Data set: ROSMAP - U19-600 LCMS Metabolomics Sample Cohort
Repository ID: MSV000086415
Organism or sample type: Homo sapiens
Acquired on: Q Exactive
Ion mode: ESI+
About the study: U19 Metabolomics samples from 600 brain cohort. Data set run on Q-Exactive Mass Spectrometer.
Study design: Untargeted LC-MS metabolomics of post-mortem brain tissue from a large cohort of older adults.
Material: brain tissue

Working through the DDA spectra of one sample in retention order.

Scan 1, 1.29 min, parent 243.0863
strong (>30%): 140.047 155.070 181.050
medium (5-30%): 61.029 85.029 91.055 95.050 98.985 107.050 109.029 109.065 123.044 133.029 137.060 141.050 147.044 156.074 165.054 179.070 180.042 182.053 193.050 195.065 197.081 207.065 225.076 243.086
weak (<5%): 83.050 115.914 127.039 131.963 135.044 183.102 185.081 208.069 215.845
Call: Ion C11H15O6+, likely [M+H]+ of C11H14O6; structure open. Class: Organooxygen compounds.
Chance of each structure for C11H14O6 [M+H]+: 0.44 2,3-dihydroxy-1-(4-hydroxy-3,5-dimethoxyphenyl)propan-1-one, COc1cc(C(=O)C(O)CO)cc(OC)c1O | 0.56 none of these

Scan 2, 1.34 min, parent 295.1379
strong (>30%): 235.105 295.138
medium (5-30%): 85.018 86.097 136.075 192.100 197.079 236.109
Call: No annotation.

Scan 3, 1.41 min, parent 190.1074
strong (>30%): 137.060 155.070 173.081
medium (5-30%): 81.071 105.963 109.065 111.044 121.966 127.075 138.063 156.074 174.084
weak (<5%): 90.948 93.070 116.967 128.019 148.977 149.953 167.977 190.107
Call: Composition C8H16NO4+; not identified further.

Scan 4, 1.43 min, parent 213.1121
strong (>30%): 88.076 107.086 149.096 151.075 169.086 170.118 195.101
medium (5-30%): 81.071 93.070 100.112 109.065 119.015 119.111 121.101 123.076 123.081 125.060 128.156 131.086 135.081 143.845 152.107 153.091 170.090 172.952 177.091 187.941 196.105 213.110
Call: Peaks explained: 195.101 C11H15O3+, 169.086 C9H13O3+, 151.075 C9H11O2+, 107.086 C8H11+. Ion C11H17O4+, likely [M+H]+ of C11H16O4; structure open.
Chance of each structure for C11H16O4 [M+H]+: 0.14 Piterrione D, CC(=O)CCC1=C(CC(C)O)C(=O)OC1 | 0.04 6,7-dihydroxy-2-propyl-2,4-octadien-4-olide, CCCC1=CC(=CC(O)C(C)O)OC1=O | 0.82 none of these

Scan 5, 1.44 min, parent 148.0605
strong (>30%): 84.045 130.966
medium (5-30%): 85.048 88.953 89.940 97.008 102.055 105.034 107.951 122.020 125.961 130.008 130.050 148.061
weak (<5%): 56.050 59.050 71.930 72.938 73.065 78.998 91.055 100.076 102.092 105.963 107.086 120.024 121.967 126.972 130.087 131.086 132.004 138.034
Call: Peaks explained: 130.050 C5H8NO3+, 102.055 C4H8NO2+, 84.045 C4H6NO+, 56.050 C3H6N+. glutamic acid, NC(CCC(=O)O)C(=O)O; C5H9NO4, [M+H]+. No standard was run.
Chance of each structure for C5H9NO4 [M+H]+: 0.94 glutamic acid, NC(CCC(=O)O)C(=O)O | 0.06 none of these

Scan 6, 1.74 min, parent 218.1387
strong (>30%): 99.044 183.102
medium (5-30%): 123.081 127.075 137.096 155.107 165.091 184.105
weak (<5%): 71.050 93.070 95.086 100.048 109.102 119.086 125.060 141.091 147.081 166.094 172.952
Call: Ion C10H20NO4+, likely [M+NH4]+ of C10H16O4; structure open.
Chance of each structure for C10H16O4 [M+NH4]+: 0.18 6,9-dioxo-decanoic acid, CC(=O)CCC(=O)CCCCC(=O)O | 0.82 none of these

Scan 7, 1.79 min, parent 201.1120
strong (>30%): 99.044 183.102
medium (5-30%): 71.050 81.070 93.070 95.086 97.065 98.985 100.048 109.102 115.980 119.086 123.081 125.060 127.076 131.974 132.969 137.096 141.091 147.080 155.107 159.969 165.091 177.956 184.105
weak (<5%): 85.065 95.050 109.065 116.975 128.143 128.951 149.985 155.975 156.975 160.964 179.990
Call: Composition C10H17O4+; not identified further.

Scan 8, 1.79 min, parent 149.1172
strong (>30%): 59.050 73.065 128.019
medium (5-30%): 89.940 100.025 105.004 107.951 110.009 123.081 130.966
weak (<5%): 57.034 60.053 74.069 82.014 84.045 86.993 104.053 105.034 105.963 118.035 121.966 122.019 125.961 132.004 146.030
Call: Ion C7H17O3+, likely [M+H]+ of C7H16O3; structure open.

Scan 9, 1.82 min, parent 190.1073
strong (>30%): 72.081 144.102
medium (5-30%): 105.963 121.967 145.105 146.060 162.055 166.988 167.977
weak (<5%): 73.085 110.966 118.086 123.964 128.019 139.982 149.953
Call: Composition C8H16NO4+; not identified further. Class: Carboxylic acids and derivatives.

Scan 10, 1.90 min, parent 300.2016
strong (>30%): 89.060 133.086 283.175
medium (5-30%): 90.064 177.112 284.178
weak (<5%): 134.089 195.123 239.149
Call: Fragments: 133.086 C6H13O3+, 89.060 C4H9O2+. Hexaethylene glycol, OCCOCCOCCOCCOCCOCCO; C12H26O7, [M+NH4]+. No standard was run.
Chance of each structure for C12H26O7 [M+NH4]+: 0.94 Hexaethylene glycol, OCCOCCOCCOCCOCCOCCO | 0.06 none of these

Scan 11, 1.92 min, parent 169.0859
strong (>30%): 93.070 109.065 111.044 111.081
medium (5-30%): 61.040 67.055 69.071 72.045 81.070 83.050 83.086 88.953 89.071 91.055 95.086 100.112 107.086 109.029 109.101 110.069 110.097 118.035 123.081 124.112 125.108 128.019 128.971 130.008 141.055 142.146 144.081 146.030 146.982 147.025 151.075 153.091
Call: Fragments: 151.075 C9H11O2+, 123.081 C8H11O+, 111.081 C7H11O+, 111.044 C6H7O2+, 109.065 C7H9O+, 93.070 C7H9+. Ion C9H13O3+, likely [M+H]+ of C9H12O3; structure open.
Chance of each structure for C9H12O3 [M+H]+: 0.18 methylhexahydrophthalic anhydride, CC12CCCCC1C(=O)OC2=O | 0.17 CC12CCC(=O)C1CC(=O)OC2 | 0.10 methyl 6-oxobicyclo[3.2.0]heptane-1-carboxylate, COC(=O)C12CCCC1C(=O)C2 | 0.55 none of these

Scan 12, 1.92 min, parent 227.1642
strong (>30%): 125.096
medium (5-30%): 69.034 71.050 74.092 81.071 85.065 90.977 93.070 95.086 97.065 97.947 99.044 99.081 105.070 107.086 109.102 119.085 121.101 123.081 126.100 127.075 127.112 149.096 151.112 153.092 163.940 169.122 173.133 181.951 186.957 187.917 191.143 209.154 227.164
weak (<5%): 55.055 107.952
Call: Composition C13H23O3+; not identified further.

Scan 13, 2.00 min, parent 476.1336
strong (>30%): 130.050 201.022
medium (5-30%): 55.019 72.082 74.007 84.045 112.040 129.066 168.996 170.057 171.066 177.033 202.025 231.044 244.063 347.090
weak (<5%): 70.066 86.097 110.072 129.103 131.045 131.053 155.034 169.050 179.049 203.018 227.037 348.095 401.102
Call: Main product ions: 201.022 C8H9O4S+, 130.050 C5H8NO3+, 112.040 C5H6NO2+. Ion C18H26N3O10S+, likely [M+H]+ of C18H25N3O10S; structure open.

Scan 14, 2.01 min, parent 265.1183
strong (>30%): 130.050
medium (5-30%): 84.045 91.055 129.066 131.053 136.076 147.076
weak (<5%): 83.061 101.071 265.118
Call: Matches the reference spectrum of Phenylacetylglutamine. Formula C13H16N2O4, ion [M+H]+, structure NC(=O)CCC(NC(=O)Cc1ccccc1)C(=O)O.

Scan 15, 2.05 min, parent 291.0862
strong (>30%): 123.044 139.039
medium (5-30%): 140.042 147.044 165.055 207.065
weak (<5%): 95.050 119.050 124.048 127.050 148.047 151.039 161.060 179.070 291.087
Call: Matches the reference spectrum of epicatechin. Formula C15H14O6, ion [M+H]+, structure Oc1cc(O)c2c(c1)OC(c1ccc(O)c(O)c1)C(O)C2. The spectrum does not separate it from 3`,4,4`,5,7-Pentahydroxyflavan (Oc1cc(O)c2c(c1)OC(c1ccc(O)c(O)c1)CC2O).

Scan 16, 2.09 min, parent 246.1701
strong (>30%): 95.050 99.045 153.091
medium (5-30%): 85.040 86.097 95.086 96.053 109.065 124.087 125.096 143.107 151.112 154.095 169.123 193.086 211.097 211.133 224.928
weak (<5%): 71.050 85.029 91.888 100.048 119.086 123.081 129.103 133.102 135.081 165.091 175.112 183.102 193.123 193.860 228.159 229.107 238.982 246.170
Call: Composition C12H24NO4+; not identified further.

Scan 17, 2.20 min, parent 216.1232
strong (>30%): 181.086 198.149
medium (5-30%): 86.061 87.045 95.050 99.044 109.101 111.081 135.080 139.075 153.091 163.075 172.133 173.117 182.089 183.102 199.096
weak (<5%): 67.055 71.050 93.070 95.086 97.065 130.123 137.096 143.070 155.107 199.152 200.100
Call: Ion C10H18NO4+, likely [M+NH4]+ of C10H14O4; structure open.
Chance of each structure for C10H14O4 [M+NH4]+: 0.16 1-(2-methyl-5-oxooxolan-2-yl)pentane-1,4-dione, CC(=O)CCC(=O)C1(C)CCC(=O)O1 | 0.03 5-methyl-5-[(5-oxooxolan-2-yl)methyl]oxolan-2-one, CC1(CC2CCC(=O)O2)CCC(=O)O1 | 0.81 none of these

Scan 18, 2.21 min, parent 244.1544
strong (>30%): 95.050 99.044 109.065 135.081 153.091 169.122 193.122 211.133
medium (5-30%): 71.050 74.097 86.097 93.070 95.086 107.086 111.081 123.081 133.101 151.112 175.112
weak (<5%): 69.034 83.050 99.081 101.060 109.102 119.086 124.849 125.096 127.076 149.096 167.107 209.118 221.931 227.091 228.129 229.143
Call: Fragment formulas: 169.122 C10H17O2+, 153.091 C9H13O2+, 135.081 C9H11O+, 109.065 C7H9O+, 99.044 C5H7O2+, 95.050 C6H7O+. Composition C12H22NO4+; not identified further.
